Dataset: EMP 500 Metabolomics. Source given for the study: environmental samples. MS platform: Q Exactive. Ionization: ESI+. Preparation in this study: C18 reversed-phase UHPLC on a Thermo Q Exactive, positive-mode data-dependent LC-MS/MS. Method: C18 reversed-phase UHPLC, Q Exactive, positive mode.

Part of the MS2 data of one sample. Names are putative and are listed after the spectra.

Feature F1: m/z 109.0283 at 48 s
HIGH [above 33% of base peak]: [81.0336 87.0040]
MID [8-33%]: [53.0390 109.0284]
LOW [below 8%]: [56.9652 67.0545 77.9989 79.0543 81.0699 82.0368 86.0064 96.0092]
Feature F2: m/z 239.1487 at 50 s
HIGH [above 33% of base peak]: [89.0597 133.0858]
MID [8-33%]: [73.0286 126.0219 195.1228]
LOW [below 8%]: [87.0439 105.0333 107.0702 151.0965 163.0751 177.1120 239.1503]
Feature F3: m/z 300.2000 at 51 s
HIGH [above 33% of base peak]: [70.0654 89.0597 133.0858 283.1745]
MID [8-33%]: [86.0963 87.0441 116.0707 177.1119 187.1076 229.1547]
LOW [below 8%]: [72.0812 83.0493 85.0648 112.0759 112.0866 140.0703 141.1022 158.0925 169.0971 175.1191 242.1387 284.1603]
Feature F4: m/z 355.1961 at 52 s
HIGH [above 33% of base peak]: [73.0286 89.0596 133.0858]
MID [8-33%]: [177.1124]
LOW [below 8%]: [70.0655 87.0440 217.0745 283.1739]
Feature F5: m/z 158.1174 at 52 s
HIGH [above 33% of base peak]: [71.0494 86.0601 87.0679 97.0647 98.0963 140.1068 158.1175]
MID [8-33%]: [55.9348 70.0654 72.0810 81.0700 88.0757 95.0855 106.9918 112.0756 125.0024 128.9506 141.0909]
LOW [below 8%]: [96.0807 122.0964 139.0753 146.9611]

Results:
F1 (109.0283): Composition C6H5O2+; not identified further. (p = 1.00).
Structure candidates, most likely first: 27% 1,4-benzoquinone, O=C1C=CC(=O)C=C1 as [M+H]+; 10% 5-Hydroxymethyl-2-furancarboxaldehyde, O=Cc1ccc(CO)o1 as [M+H-H2O]+; 6% 1,2-Benzoquinone, O=C1C=CC=CC1=O as [M+H]+; 57% something else
F2 (239.1487): Composition C10H23O6+; not identified further. Class: Organooxygen compounds. Possibly formed in the source.
F3 (300.2000): Composition C12H30NO7+; not identified further. Class: Organooxygen compounds.
F4 (355.1961): Likely formula C15H30O9 ([M+H]+, ion C15H31O9+). Class: Carboxylic acids and derivatives.
Structure candidates for C15H30O9 [M+H]+, most likely first: 22% O=COCCOCCOCCOCCOCCOCCOCCO (in silico); 78% something else
F5 (158.1174): Composition C8H16NO2+; not identified further.
